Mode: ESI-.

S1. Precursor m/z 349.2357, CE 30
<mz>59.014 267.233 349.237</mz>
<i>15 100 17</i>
<ann>"C2H3O2-" "C17H31O2- loss of C2H3NaO2" "C19H34NaO4- (precursor)"</ann>
ID: Composition C19H34NaO4-; not identified further. Another ion of the same compound would help confirm this. (p = 0.93). Eluted at 4.6 min.

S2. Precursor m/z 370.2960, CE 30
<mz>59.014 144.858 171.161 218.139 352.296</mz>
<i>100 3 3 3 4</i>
<ann>"C2H3O2-" "" "" "" ""</ann>
ID: Composition C21H40NO4-; not identified further. (p = 0.99). Eluted at 3.7 min.

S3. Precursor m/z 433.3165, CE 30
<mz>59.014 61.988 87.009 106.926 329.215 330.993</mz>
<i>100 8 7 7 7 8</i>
<ann>"C2H3O2-" "" "C3H3O3-" "" "" ""</ann>
ID: Composition C23H45O7-; not identified further. Another ion of the same compound would help confirm this. (p = 0.92). Eluted at 4.1 min.

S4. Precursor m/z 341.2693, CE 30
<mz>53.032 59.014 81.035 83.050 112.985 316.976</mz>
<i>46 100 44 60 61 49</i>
<ann>"" "C2H3O2-" "C5H5O-" "C5H7O-" "" ""</ann>
ID: Composition C20H37O4-; not identified further. (p = 0.93). Eluted at 4.6 min.

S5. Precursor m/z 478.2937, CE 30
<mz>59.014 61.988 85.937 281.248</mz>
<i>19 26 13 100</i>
<ann>"C2H3O2-" "" "" "C18H33O2-"</ann>
ID: Composition C23H45NO7P-; not identified further. (p = 1.00). Eluted at 3.9 min.

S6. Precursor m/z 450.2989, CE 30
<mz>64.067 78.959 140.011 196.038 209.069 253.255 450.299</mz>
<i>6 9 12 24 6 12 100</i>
<ann>"" "O3P-" "C2H7NO4P-" "C5H11NO5P-" "" "" "C22H45NO6P- (precursor)"</ann>
ID: Composition C22H45NO6P-; not identified further. Class: Glycerophospholipids. (p = 1.00). Eluted at 4.1 min.

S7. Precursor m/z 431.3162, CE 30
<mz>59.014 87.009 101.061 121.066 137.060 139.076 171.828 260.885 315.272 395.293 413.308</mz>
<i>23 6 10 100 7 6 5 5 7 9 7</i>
<ann>"C2H3O2-" "C3H3O3-" "C5H9O2-" "C8H9O-" "C8H9O2-" "C8H11O2-" "" "" "" "" ""</ann>
ID: Composition C27H43O4-; not identified further. (p = 1.00). Eluted at 4.0 min.

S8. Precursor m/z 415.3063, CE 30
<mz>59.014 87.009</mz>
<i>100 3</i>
<ann>"C2H3O2-" ""</ann>
ID: Composition C23H43O6-; not identified further. (p = 0.93). Eluted at 4.4 min.

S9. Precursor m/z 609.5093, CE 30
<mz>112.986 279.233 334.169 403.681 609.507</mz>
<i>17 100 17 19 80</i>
<ann>"" "C18H31O2-" "" "" "C37H69O6- (precursor)"</ann>
ID: Composition C37H69O6-; not identified further. (p = 0.91). Eluted at 4.3 min.

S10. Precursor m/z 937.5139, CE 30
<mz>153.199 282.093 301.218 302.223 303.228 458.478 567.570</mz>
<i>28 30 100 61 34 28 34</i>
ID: No confident match or formula. Eluted at 3.7 min.

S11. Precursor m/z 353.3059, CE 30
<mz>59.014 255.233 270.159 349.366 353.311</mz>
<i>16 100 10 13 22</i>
<ann>"C2H3O2-" "C16H31O2- loss of C6H10O" "" "" ""</ann>
ID: C22H41O3-; most likely C22H42O3 as [M-H]-. No structure assigned. (p = 0.90). Eluted at 4.9 min.

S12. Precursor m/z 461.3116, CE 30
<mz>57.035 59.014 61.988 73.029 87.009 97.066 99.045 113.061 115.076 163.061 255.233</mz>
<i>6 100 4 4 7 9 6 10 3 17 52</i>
<ann>"C3H5O-" "C2H3O2-" "" "" "C3H3O3-" "C6H9O-" "C5H7O2-" "C6H9O2-" "" "C6H11O5-" "C16H31O2-"</ann>
ID: Best ion formula, uncertain: C24H45O8-. Another ion of the same compound would help confirm this. (p = 0.64). Eluted at 4.1 min.

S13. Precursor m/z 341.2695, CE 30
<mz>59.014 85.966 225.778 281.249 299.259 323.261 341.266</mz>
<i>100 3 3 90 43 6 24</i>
<ann>"C2H3O2-" "" "" "C18H33O2- loss of C2H4O2" "C18H35O3- loss of C2H2O" "" "C20H37O4- (precursor)"</ann>
ID: Composition C20H37O4-; not identified further. Class: Fatty Acyls. (p = 1.00). Eluted at 3.8 min.

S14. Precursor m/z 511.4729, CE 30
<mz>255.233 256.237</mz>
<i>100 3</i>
<ann>"C16H31O2-" ""</ann>
ID: Composition C32H63O4-; not identified further. (p = 0.99). Eluted at 4.8 min.

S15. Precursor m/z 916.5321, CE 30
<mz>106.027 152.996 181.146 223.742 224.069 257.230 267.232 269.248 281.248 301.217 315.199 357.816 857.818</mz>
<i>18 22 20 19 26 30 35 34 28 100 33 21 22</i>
<ann>"C4H5NNaO-" "" "" "" "" "" "C17H31O2-" "C17H33O2-" "C18H33O2-" "C20H29O2-" "C23H25N-•" "" ""</ann>
ID: Composition C48H80NNaO12P-; not identified further. Another ion of the same compound would help confirm this. (p = 0.92). Eluted at 4.7 min.

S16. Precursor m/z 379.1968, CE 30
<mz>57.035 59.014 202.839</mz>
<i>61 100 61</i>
<ann>"C3H5O-" "C2H3O2-" ""</ann>
ID: Composition C17H31O9-; not identified further. Another ion of the same compound would help confirm this. (p = 0.95). Eluted at 4.1 min.

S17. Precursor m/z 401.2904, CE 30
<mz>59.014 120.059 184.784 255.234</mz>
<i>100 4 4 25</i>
<ann>"C2H3O2-" "" "" "C16H31O2-"</ann>
ID: Composition C22H41O6-; not identified further. (p = 0.99). Eluted at 4.0 min.

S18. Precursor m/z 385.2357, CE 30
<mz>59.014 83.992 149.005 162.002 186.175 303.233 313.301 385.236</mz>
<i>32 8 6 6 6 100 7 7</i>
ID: No confident match or formula. Eluted at 4.1 min.

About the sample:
Sample origin: Caenorhabditis elegans
Mass spectrometer: Thermo Orbitrap ID-X Tribrid
Study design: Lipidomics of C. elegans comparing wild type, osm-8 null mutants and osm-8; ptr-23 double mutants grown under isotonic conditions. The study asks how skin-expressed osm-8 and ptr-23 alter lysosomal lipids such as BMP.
Method: negative mode lipidomics, C18
Material: whole worms (day 1 adults)
Medium: NGM plates with OP50, 51 mM NaCl
Time: day 1 adult
Genotype: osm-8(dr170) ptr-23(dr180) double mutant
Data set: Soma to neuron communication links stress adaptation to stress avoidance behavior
